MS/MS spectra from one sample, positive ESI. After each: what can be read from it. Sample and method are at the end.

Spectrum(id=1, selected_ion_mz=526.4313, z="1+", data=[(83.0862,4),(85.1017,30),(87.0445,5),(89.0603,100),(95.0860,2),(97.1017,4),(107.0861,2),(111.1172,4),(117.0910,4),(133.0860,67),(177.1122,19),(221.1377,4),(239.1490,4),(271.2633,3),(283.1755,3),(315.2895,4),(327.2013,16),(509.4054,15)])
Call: Ion C27H60NO8+, likely [M+NH4]+ of C27H56O8; structure open. RT 10.7 min.
Ranked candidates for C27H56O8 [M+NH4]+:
  CCCCCCCCCCCCCOCCOCCOCCOCCOCCOCCOCCO, p=19%
  CCCCCCCCCCCC(C)OCCOCCOCCOCCOCCOCCOCCO (in silico), p=10%
  none of these, p=71%
Assigned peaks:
  509.4054: C27H57O8+ (NH3 lost)
  111.1172: C8H15+
  97.1017: C7H13+
  87.0445: C4H7O2+
  85.1017: C6H13+

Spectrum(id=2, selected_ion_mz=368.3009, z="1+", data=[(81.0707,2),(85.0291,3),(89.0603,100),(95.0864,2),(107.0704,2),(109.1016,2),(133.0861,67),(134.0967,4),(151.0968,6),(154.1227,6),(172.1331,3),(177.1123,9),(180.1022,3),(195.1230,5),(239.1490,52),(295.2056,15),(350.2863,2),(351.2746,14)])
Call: Ion C18H42NO6+, likely [M+NH4]+ of C18H38O6; structure open. RT 9.5 min.
Ranked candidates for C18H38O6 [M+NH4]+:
  3,6,9,12,15-Pentaoxatricosan-1-ol, CCCCCCCCOCCOCCOCCOCCOCCO, p=43%
  none of these, p=57%
Assigned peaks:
  351.2746: C18H39O6+ (NH3 lost)
  239.1490: C10H23O6+
  195.1230: C8H19O5+
  177.1123: C8H17O4+
  154.1227: C9H16NO+
  151.0968: C6H15O4+
  133.0861: C6H13O3+
  89.0603: C4H9O2+

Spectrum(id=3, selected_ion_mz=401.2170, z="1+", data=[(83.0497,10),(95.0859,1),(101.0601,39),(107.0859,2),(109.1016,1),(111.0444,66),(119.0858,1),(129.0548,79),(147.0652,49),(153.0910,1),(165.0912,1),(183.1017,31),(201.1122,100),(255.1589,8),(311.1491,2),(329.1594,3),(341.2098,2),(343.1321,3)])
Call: Ion formula C20H33O8+; adduct and structure open. RT 9.5 min.
Assigned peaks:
  201.1122: C10H17O4+
  183.1017: C10H15O3+
  147.0652: C6H11O4+
  129.0548: C6H9O3+
  111.0444: C6H7O2+
  101.0601: C5H9O2+
  83.0497: C5H7O+

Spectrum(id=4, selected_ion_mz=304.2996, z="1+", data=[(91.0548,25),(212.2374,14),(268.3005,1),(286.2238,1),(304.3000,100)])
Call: Ion formula C21H38N+; adduct and structure open. RT 10.3 min.
Assigned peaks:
  304.3000: C21H38N+ precursor
  212.2374: C14H30N+ (C7H8 lost)
  91.0548: C7H7+

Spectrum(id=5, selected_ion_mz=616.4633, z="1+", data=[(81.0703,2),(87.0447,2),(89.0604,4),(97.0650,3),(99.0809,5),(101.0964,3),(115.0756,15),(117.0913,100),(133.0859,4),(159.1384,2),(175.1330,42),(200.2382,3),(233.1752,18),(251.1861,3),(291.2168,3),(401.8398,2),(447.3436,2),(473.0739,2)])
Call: [M+NH4]+ of C30H62O11: PPG (10), CC(O)COC(C)COC(C)COC(C)COC(C)COC(C)COC(C)COC(C)COC(C)COC(C)CO, or an isomer much like it. RT 9.2 min.
Ranked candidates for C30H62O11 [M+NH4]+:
  PPG (10), CC(O)COC(C)COC(C)COC(C)COC(C)COC(C)COC(C)COC(C)COC(C)COC(C)CO, p=48%
  CC(O)COC(C)COC(C)COC(C)COC(C)COCC(C)OCC(C)OCC(C)OCC(C)OCC(C)O, p=10%
  none of these, p=42%
Assigned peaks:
  233.1752: C12H25O4+
  175.1330: C9H19O3+
  117.0913: C6H13O2+
  115.0756: C6H11O2+
  99.0809: C6H11O+

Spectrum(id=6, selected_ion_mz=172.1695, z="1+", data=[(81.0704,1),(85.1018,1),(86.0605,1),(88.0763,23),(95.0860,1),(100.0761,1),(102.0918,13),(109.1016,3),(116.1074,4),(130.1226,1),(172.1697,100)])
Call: Ion C10H22NO+, likely [M+H]+ of C10H21NO; structure open. RT 8.9 min.
Ranked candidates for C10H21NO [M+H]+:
  Decanamide, CCCCCCCCCC(N)=O, p=20%
  none of these, p=80%
Assigned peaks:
  172.1697: C10H22NO+ precursor
  116.1074: C6H14NO+ (C4H8 lost)
  109.1016: C8H13+ (C2H9NO lost)
  102.0918: C5H12NO+ (C5H10 lost)
  88.0763: C4H10NO+ (C6H12 lost)
  81.0704: C6H9+ (C4H13NO lost)

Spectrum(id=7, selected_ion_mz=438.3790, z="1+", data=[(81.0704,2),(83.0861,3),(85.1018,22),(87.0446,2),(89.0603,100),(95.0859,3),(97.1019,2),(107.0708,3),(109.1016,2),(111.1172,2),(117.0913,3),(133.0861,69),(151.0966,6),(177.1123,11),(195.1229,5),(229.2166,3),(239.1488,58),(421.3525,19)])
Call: Ion C23H52NO6+, likely [M+NH4]+ of C23H48O6; structure open. RT 10.9 min.
Ranked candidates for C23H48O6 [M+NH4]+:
  2-[2-[2-[2-(2-tridecoxyethoxy)ethoxy]ethoxy]ethoxy]ethanol, CCCCCCCCCCCCCOCCOCCOCCOCCOCCO, p=30%
  none of these, p=70%
Assigned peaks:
  421.3525: C23H49O6+ (NH3 lost)
  239.1488: C10H23O6+
  195.1229: C8H19O5+
  151.0966: C6H15O4+
  85.1018: C6H13+

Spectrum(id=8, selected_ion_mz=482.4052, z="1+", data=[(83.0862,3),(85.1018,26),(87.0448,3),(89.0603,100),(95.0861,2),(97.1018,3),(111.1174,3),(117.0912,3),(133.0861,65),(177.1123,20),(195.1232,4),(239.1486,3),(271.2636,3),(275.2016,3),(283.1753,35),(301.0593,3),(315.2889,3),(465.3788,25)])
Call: Ion C25H56NO7+, likely [M+NH4]+ of C25H52O7; structure open. RT 10.8 min.
Ranked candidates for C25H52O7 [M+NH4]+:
  CCCCCCCCCCCCCOCCOCCOCCOCCOCCOCCO, p=30%
  CC(C)CCCCCCCCCCOCCOCCOCCOCCOCCOCCO, p=9%
  none of these, p=61%
Assigned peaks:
  465.3788: C25H53O7+ (NH3 lost)
  283.1753: C12H27O7+
  85.1018: C6H13+

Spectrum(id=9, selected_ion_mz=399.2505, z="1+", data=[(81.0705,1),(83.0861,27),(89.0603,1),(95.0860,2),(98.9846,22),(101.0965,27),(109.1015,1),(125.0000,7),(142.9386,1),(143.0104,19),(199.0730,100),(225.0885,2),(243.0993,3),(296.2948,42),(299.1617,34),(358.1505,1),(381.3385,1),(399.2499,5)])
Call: C18H39O7P, seen as [M+H]+; assigned to Tri(butoxyethyl)phosphate, CCCCOCCOP(=O)(OCCOCCCC)OCCOCCCC. Likely class: Organic phosphoric acids and derivatives. RT 10.3 min.
Ranked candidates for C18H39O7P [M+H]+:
  Tri(butoxyethyl)phosphate, CCCCOCCOP(=O)(OCCOCCCC)OCCOCCCC, p=91%
  none of these, p=9%
Assigned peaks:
  399.2499: C18H40O7P+ precursor
  199.0730: C6H16O5P+
  143.0104: C2H8O5P+
  125.0000: C2H6O4P+
  101.0965: C6H13O+ (piece *CCOCCCC)
  98.9846: H4O4P+
  83.0861: C6H11+

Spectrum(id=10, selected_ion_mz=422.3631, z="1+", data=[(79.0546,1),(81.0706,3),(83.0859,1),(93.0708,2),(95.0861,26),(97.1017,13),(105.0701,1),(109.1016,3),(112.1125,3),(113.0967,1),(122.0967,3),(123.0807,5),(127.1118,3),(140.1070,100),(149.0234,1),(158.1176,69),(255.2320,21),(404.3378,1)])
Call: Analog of FA 18:1 amide of gamma-aminobutyric acid; mass difference +54.0470, +C4H6. Formula C26H47NO3, [M+H]+. The formula is firmer than the structure. RT 10.9 min.
Assigned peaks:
  158.1176: C8H16NO2+
  140.1070: C8H14NO+
  109.1016: C8H13+
  105.0701: C8H9+
  97.1017: C7H13+
  95.0861: C7H11+
  93.0708: C7H9+
  83.0859: C6H11+
  81.0706: C6H9+
  79.0546: C6H7+

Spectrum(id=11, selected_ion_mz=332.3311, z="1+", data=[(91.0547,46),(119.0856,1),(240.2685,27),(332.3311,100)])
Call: [M]+ of C23H42N: Benzyl-dimethyl-tetradecylammonium, CCCCCCCCCCCCCC[N+](C)(C)Cc1ccccc1, or an isomer much like it. RT 10.9 min.
Ranked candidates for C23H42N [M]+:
  Benzyl-dimethyl-tetradecylammonium, CCCCCCCCCCCCCC[N+](C)(C)Cc1ccccc1, p=99%
  none of these, p=1%
Assigned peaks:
  332.3311: C23H42N+ precursor
  240.2685: C16H34N+ (C7H8 lost)
  91.0547: C7H7+

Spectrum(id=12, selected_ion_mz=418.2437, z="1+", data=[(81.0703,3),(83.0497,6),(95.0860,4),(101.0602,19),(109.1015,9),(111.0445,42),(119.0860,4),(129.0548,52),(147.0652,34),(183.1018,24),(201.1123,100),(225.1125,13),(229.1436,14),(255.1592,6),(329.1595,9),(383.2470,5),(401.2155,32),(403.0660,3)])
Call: Ion formula C20H36NO8+; adduct and structure open. RT 9.6 min.
Assigned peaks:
  255.1592: C14H23O4+
  229.1436: C12H21O4+
  225.1125: C12H17O4+
  201.1123: C10H17O4+
  183.1018: C10H15O3+
  147.0652: C6H11O4+
  129.0548: C6H9O3+
  119.0860: C9H11+
  111.0445: C6H7O2+
  109.1015: C8H13+
  101.0602: C5H9O2+
  95.0860: C7H11+
  83.0497: C5H7O+

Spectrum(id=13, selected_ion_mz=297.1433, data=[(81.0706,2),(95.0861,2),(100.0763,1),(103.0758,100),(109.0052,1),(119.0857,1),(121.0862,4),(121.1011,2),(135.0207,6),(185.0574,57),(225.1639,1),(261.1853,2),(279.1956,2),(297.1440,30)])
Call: No annotation. RT 9.4 min.

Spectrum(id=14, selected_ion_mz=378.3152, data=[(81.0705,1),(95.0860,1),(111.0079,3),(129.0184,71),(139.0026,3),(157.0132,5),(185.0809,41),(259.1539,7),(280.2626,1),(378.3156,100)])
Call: Unknown. RT 10.4 min.

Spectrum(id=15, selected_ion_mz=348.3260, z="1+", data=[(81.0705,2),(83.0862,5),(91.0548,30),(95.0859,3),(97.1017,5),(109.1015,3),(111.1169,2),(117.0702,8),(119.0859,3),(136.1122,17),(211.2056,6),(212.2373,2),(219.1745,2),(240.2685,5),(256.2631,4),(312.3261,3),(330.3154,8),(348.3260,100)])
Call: Ion formula C23H42NO+; adduct and structure open. RT 9.8 min.
Assigned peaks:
  348.3260: C23H42NO+ precursor
  240.2685: C16H34N+
  219.1745: C15H23O+
  212.2373: C14H30N+
  211.2056: C14H27O+
  136.1122: C9H14N+
  119.0859: C9H11+
  117.0702: C9H9+
  111.1169: C8H15+
  109.1015: C8H13+
  97.1017: C7H13+
  95.0859: C7H11+
  91.0548: C7H7+
  83.0862: C6H11+
  81.0705: C6H9+

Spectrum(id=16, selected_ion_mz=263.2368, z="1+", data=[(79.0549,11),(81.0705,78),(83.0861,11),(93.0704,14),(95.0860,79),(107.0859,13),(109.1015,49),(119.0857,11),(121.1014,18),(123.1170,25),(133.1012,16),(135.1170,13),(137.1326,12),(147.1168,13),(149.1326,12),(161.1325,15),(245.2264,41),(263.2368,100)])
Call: Ion formula C18H31O+; adduct and structure open. RT 10.9 min.
Assigned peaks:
  263.2368: C18H31O+ precursor
  245.2264: C18H29+ (H2O lost)
  161.1325: C12H17+
  149.1326: C11H17+
  147.1168: C11H15+
  137.1326: C10H17+
  135.1170: C10H15+
  133.1012: C10H13+
  123.1170: C9H15+
  121.1014: C9H13+
  119.0857: C9H11+
  109.1015: C8H13+
  107.0859: C8H11+
  95.0860: C7H11+
  93.0704: C7H9+
  83.0861: C6H11+
  81.0705: C6H9+
  79.0549: C6H7+

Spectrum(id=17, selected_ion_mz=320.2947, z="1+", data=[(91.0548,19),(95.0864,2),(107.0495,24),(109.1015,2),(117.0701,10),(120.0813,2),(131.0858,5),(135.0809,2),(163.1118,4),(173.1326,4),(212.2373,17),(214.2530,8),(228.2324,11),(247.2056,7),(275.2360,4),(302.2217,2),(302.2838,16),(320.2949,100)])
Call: Ion formula C21H38NO+; adduct and structure open. RT 9.7 min.
Assigned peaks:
  320.2949: C21H38NO+ precursor
  247.2056: C17H27O+ (C4H11N lost)
  228.2324: C14H30NO+ (C7H8 lost)
  214.2530: C14H32N+
  212.2373: C14H30N+
  173.1326: C13H17+
  163.1118: C11H15O+
  135.0809: C9H11O+
  131.0858: C10H11+
  120.0813: C8H10N+
  117.0701: C9H9+
  109.1015: C8H13+
  107.0495: C7H7O+
  95.0864: C7H11+
  91.0548: C7H7+

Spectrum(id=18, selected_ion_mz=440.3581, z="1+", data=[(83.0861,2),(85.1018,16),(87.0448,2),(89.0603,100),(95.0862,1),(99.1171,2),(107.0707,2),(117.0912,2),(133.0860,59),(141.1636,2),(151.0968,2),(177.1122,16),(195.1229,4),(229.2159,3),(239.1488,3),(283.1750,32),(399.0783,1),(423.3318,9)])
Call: Ion C22H50NO7+, likely [M+NH4]+ of C22H46O7; structure open. Likely class: Organooxygen compounds. RT 10.2 min.
Ranked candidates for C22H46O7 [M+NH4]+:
  CCCCCCCCCCOCCOCCOCCOCCOCCOCCO, p=45%
  CC(C)CCCCCCCOCCOCCOCCOCCOCCOCCO, p=6%
  none of these, p=49%
Assigned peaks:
  423.3318: C22H47O7+ (NH3 lost)
  177.1122: C8H17O4+
  133.0860: C6H13O3+
  89.0603: C4H9O2+
  85.1018: C6H13+

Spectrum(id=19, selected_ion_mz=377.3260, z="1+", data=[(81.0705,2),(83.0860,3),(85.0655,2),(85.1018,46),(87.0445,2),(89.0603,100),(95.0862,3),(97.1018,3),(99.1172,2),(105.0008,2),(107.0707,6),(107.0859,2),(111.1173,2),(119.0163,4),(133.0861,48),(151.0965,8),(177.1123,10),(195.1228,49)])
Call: Ion formula C21H45O5+; adduct and structure open. RT 10.7 min.
Assigned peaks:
  195.1228: C8H19O5+
  151.0965: C6H15O4+
  107.0707: C4H11O3+
  85.1018: C6H13+

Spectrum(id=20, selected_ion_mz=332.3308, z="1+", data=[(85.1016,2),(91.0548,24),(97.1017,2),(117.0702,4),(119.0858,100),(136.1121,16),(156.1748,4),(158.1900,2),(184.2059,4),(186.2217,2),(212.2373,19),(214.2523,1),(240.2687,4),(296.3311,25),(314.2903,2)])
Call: Ion formula C23H42N+; adduct and structure open. RT 10.3 min.
Assigned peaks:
  212.2373: C14H30N+
  136.1121: C9H14N+
  119.0858: C9H11+
  117.0702: C9H9+
  91.0548: C7H7+

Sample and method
Source given for the study: environmental samples
Instrument: Q Exactive
Preparation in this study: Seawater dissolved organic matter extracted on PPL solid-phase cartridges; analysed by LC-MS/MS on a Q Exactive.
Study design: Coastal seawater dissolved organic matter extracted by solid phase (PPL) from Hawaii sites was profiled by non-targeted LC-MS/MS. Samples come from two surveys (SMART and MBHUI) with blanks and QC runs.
Setting: coastal survey (MBHUI)
Material: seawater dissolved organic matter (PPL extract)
Extract: PPL solid phase extraction
Title: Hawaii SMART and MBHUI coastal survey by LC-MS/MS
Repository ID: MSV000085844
